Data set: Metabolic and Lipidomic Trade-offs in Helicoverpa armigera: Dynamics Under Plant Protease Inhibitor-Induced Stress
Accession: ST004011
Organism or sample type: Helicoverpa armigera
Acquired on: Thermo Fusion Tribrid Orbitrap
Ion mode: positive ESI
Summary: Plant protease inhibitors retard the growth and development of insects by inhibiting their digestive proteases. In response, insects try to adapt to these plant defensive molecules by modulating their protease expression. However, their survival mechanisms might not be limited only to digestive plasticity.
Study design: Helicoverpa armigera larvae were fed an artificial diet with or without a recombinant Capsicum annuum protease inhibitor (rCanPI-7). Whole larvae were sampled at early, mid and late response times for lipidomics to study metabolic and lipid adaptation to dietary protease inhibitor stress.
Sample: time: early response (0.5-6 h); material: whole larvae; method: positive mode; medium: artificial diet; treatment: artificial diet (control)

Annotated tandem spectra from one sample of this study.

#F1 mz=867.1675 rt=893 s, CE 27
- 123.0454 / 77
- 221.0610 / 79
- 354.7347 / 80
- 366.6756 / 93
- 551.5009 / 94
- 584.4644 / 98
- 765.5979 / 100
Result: No confident match or formula.

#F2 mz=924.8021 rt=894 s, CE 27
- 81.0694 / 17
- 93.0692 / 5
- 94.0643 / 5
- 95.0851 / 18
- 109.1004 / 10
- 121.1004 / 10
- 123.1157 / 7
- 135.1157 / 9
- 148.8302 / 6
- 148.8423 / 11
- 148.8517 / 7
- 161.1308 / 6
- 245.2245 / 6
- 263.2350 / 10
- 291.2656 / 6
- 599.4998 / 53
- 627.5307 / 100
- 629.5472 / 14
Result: triacylglycerol; TG 56:6; C59H102O6; [M+NH4]+.
Fragment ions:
81.0694 = C6H9+
93.0692 = C7H9+
94.0643 = C6H8N+
95.0851 = C7H11+
109.1004 = C8H13+
121.1004 = C9H13+
123.1157 = C9H15+
135.1157 = C10H15+
161.1308 = C12H17+
245.2245 = C18H29+
263.2350 = C18H31O+
291.2656 = C20H35O+
599.4998 = C39H67O4+
627.5307 = C41H71O4+
629.5472 = C41H73O4+

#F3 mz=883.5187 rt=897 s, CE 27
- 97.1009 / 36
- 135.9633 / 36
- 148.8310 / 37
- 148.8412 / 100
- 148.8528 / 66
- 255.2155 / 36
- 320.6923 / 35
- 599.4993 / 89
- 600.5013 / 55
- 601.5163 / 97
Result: Unknown.

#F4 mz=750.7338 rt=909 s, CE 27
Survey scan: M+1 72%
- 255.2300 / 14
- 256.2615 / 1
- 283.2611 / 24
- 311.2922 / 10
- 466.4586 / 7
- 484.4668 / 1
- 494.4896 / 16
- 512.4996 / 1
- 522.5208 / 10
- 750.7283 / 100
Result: Best ion formula, uncertain: C48H96NO4+. Confidence 0.53.
Fragment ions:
255.2300 = C16H31O2+
283.2611 = C18H35O2+
311.2922 = C20H39O2+
466.4586 = C30H60NO2+
494.4896 = C32H64NO2+
512.4996 = C32H66NO3+
522.5208 = C34H68NO2+
750.7283 = C48H96NO4+ (precursor)

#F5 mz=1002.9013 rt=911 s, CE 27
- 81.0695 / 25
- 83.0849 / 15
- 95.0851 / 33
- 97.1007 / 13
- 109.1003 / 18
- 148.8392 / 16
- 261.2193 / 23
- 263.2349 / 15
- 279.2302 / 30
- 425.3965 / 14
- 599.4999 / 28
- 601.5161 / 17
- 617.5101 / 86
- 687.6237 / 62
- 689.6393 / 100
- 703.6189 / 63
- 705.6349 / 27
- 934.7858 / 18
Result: Formula only (level 4): ion C63H120NO7+; adduct uncertain.
Fragment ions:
81.0695 = C6H9+
83.0849 = C6H11+
95.0851 = C7H11+
97.1007 = C7H13+
109.1003 = C8H13+
261.2193 = C18H29O+
263.2349 = C18H31O+
279.2302 = C18H31O2+
425.3965 = C27H53O3+
601.5161 = C39H69O4+
617.5101 = C39H69O5+
687.6237 = C45H83O4+
689.6393 = C45H85O4+
703.6189 = C45H83O5+
705.6349 = C45H85O5+

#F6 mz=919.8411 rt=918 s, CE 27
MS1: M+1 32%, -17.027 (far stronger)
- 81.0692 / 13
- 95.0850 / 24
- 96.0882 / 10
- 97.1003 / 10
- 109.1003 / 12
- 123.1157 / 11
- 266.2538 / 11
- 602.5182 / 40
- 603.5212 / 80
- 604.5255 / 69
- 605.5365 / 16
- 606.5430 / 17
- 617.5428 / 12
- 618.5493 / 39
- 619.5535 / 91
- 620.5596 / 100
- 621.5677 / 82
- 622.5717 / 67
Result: The ion is C57H111N2O6+. Another ion of the same compound would help confirm this. Confidence 0.95.
Fragment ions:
81.0692 = C6H9+
95.0850 = C7H11+
97.1003 = C7H13+
109.1003 = C8H13+
123.1157 = C9H15+
604.5255 = C38H70NO4+
605.5365 = C38H71NO4+•
606.5430 = C38H72NO4+
617.5428 = C35H73N2O6+
620.5596 = C39H74NO4+
622.5717 = C39H76NO4+

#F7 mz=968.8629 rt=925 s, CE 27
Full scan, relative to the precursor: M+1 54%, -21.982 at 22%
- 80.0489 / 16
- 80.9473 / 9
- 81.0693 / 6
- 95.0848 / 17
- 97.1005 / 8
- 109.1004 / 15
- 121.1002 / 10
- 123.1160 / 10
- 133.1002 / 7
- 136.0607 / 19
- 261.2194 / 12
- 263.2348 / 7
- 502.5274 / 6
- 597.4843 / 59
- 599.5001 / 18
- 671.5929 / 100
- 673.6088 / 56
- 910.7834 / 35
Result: The ion is C62H114NO6+. Class: Glycerolipids. Confidence 0.97.
Fragment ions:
81.0693 = C6H9+
95.0848 = C7H11+
97.1005 = C7H13+
109.1004 = C8H13+
121.1002 = C9H13+
123.1160 = C9H15+
133.1002 = C10H13+
261.2194 = C18H29O+
263.2348 = C18H31O+
597.4843 = C39H65O4+
599.5001 = C39H67O4+
671.5929 = C44H79O4+
673.6088 = C44H81O4+
910.7834 = C58H104NO6+ loss of C4H10

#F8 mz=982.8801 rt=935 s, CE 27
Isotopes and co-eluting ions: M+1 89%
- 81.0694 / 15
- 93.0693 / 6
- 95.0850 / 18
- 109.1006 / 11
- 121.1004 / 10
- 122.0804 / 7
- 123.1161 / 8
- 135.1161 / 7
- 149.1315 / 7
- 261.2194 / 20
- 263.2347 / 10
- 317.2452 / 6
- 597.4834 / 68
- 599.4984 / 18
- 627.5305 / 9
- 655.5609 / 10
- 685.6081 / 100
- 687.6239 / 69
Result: Lipid: TG 60:5 (C63H112O6, [M+NH4]+).
Fragment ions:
81.0694 = C6H9+
93.0693 = C7H9+
95.0850 = C7H11+
109.1006 = C8H13+
121.1004 = C9H13+
122.0804 = C4H12NO3+
123.1161 = C9H15+
135.1161 = C10H15+
149.1315 = C11H17+
261.2194 = C18H29O+
263.2347 = C18H31O+
317.2452 = C21H33O2+
597.4834 = C39H65O4+
599.4984 = C39H67O4+
627.5305 = C41H71O4+
655.5609 = C43H75O4+
685.6081 = C45H81O4+
687.6239 = C45H83O4+

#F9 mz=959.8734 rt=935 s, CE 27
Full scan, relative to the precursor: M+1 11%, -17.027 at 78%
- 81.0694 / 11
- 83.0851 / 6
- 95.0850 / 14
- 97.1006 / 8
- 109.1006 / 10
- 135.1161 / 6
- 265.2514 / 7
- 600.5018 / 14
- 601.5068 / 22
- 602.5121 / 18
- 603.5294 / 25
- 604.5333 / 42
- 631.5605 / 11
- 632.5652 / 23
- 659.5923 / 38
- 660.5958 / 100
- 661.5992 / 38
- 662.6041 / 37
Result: The ion is C60H115N2O6+. Another ion of the same compound would help confirm this. Confidence 0.91.
Fragment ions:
81.0694 = C6H9+
83.0851 = C6H11+
95.0850 = C7H11+
97.1006 = C7H13+
109.1006 = C8H13+
135.1161 = C10H15+
265.2514 = C18H33O+
602.5121 = C38H68NO4+
659.5923 = C43H79O4+
662.6041 = C42H80NO4+

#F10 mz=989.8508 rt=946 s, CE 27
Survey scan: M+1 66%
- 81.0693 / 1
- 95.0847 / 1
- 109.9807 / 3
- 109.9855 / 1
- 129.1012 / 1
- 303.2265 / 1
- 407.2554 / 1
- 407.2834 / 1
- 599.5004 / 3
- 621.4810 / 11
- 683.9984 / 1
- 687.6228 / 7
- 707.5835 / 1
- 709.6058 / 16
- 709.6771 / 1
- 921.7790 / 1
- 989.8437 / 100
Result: C63H114NaO6+; most likely C63H114O6 as [M+Na]+. No structure assigned. Class: Glycerolipids. Confidence 0.98.
Fragment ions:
81.0693 = C6H9+
95.0847 = C7H11+
303.2265 = C18H32NaO2+
407.2554 = C27H35O3+
599.5004 = C39H67O4+
621.4810 = C39H66NaO4+
709.6058 = C45H82NaO4+
989.8437 = C63H114NaO6+ (precursor)

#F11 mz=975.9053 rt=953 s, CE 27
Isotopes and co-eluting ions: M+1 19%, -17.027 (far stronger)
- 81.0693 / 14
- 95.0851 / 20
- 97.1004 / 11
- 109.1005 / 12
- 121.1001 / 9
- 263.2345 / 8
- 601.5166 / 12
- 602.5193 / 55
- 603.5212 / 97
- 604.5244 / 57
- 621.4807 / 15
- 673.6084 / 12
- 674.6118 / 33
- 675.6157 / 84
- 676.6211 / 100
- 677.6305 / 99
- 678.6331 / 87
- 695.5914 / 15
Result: The ion is C61H119N2O6+. Another ion of the same compound would help confirm this. Confidence 0.98.
Fragment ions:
81.0693 = C6H9+
95.0851 = C7H11+
97.1004 = C7H13+
109.1005 = C8H13+
121.1001 = C9H13+
263.2345 = C18H31O+
604.5244 = C38H70NO4+
673.6084 = C44H81O4+
676.6211 = C43H82NO4+
678.6331 = C43H84NO4+
695.5914 = C41H79N2O6+

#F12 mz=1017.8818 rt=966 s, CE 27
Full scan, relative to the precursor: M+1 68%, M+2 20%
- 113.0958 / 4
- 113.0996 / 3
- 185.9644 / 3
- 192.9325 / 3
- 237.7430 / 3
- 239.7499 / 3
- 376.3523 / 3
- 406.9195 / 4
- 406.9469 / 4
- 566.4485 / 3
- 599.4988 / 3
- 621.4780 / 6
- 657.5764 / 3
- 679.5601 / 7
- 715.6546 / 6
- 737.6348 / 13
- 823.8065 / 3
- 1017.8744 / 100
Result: Best ion formula, uncertain: C65H118NaO6+.
Fragment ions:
113.0958 = C7H13O+
737.6348 = C47H86NaO4+
823.8065 = C53H107O5+
1017.8744 = C65H118NaO6+ (precursor)

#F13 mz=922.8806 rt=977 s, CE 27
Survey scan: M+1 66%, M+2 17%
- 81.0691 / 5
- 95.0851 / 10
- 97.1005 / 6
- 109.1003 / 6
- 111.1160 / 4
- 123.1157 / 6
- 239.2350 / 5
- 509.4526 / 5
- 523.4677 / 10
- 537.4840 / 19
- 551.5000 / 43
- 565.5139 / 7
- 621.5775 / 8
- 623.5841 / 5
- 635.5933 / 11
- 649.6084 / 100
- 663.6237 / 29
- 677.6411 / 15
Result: triacylglycerol; TG 55:0; C58H112O6; [M+NH4]+.
Fragment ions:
81.0691 = C6H9+
95.0851 = C7H11+
97.1005 = C7H13+
109.1003 = C8H13+
111.1160 = C8H15+
123.1157 = C9H15+
239.2350 = C16H31O+
509.4526 = C32H61O4+
523.4677 = C33H63O4+
537.4840 = C34H65O4+
551.5000 = C35H67O4+
565.5139 = C36H69O4+
621.5775 = C40H77O4+
635.5933 = C41H79O4+
649.6084 = C42H81O4+
663.6237 = C43H83O4+
677.6411 = C44H85O4+

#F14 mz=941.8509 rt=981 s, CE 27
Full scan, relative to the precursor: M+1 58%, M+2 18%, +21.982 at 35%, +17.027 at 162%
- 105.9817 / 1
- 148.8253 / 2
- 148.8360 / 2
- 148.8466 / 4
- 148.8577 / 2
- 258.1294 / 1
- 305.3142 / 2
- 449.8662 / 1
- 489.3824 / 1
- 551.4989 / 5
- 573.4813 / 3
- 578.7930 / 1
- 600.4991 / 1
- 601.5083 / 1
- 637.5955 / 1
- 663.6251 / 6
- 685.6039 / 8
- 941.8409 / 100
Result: Unknown.

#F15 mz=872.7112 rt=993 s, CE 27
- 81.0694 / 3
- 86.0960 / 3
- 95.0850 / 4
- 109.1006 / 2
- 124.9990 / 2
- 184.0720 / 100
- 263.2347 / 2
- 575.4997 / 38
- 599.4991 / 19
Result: C50H99NO8P+; most likely C50H98NO8P as [M+H]+. No structure assigned. Class: Glycerophospholipids. Confidence 0.94.
Fragment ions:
184.0720 = C5H15NO4P+
575.4997 = C37H67O4+

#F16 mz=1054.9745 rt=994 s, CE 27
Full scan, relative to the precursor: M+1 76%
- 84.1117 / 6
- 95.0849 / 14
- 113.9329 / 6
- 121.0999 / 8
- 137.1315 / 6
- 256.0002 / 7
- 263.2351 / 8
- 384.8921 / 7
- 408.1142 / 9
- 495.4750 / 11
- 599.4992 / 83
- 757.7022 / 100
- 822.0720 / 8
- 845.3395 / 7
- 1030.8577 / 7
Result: C68H128NO6+; most likely C68H124O6 as [M+NH4]+. No structure assigned. Class: Glycerolipids. Confidence 1.00.
Fragment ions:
95.0849 = C7H11+
121.0999 = C9H13+
137.1315 = C10H17+
263.2351 = C18H31O+
495.4750 = C32H63O3+
599.4992 = C39H67O4+
757.7022 = C50H93O4+

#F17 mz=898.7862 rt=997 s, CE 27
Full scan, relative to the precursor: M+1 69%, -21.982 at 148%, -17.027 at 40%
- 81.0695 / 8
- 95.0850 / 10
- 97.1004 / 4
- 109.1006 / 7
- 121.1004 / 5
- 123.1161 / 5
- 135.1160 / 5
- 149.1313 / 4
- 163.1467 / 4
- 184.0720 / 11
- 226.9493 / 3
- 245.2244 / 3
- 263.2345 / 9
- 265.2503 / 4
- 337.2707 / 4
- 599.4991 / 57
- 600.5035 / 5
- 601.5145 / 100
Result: C57H104NO6+; most likely C57H100O6 as [M+NH4]+. No structure assigned. Class: Glycerolipids. Confidence 0.97.
Fragment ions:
81.0695 = C6H9+
95.0850 = C7H11+
109.1006 = C8H13+
121.1004 = C9H13+
123.1161 = C9H15+
135.1160 = C10H15+
184.0720 = C9H12O4+•
263.2345 = C18H31O+
599.4991 = C39H67O4+
601.5145 = C39H69O4+

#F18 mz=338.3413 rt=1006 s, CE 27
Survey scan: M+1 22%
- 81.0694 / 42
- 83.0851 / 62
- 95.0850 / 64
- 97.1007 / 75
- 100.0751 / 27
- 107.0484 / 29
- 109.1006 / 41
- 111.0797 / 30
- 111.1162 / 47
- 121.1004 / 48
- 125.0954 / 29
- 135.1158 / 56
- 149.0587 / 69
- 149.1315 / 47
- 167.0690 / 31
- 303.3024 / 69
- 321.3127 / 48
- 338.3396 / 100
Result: Lipid FA 22:1 amide (C22H43NO, [M+H]+); chains and positions are not fixed. Confidence 0.91.
Fragment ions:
81.0694 = C6H9+
83.0851 = C6H11+
95.0850 = C7H11+
97.1007 = C7H13+
100.0751 = C5H10NO+
109.1006 = C8H13+
111.0797 = C7H11O+
111.1162 = C8H15+
121.1004 = C9H13+
125.0954 = C8H13O+
135.1158 = C10H15+
149.1315 = C11H17+
303.3024 = C22H39+ loss of H2O + NH3
321.3127 = C22H41O+ loss of NH3
338.3396 = C22H44NO+ (precursor)

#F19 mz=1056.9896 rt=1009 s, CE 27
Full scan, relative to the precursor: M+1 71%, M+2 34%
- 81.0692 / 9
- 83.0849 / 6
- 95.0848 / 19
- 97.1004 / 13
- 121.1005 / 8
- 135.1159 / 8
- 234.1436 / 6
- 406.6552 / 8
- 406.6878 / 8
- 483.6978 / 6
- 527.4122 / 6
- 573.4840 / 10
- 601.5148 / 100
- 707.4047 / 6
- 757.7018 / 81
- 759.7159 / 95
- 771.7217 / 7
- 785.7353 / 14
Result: Best ion formula, uncertain: C68H130NO6+.
Fragment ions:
81.0692 = C6H9+
83.0849 = C6H11+
95.0848 = C7H11+
97.1004 = C7H13+
121.1005 = C9H13+
135.1159 = C10H15+
601.5148 = C39H69O4+
757.7018 = C50H93O4+
759.7159 = C50H95O4+
785.7353 = C52H97O4+

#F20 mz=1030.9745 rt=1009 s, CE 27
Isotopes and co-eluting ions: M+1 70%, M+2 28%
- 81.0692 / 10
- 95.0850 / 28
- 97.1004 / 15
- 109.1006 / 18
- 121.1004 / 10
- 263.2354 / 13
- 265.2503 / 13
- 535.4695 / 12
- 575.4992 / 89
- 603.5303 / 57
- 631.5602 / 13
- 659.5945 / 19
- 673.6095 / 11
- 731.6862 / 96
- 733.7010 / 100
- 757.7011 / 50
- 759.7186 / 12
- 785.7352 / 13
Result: C66H128NO6+; most likely C66H124O6 as [M+NH4]+. No structure assigned. Confidence 0.91.
Fragment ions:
81.0692 = C6H9+
95.0850 = C7H11+
97.1004 = C7H13+
109.1006 = C8H13+
121.1004 = C9H13+
263.2354 = C18H31O+
265.2503 = C18H33O+
575.4992 = C37H67O4+
603.5303 = C39H71O4+
631.5602 = C41H75O4+
659.5945 = C43H79O4+
673.6095 = C44H81O4+
731.6862 = C48H91O4+
733.7010 = C48H93O4+
757.7011 = C50H93O4+
759.7186 = C50H95O4+
785.7352 = C52H97O4+

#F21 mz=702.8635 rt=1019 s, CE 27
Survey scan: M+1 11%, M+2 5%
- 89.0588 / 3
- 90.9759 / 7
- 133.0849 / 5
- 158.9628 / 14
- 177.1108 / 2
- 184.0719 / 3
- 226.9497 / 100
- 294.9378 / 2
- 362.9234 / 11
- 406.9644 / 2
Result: Not annotated.

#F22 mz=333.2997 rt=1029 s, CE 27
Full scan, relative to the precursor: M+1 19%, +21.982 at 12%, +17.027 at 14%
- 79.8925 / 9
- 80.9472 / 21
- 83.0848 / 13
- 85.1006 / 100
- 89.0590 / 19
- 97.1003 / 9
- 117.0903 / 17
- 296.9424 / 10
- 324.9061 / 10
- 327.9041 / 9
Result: C19H41O4+; most likely C19H40O4 as [M+H]+. No structure assigned. Confidence 0.94.
Candidates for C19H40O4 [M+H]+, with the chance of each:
1-[1-(1-decoxypropan-2-yloxy)propan-2-yloxy]propan-2-ol, CCCCCCCCCCOCC(C)OCC(C)OCC(C)O (0.26)
2-[2-(2-tridecoxyethoxy)ethoxy]ethanol, CCCCCCCCCCCCCOCCOCCOCCO (0.11)
CC(CO)OCC(C)OCC(C)OC(C)(C)C(C)CC(C)(C)C (0.03)
none of these (0.60)
Fragment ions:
83.0848 = C6H11+
85.1006 = C6H13+
97.1003 = C7H13+
117.0903 = C6H13O2+
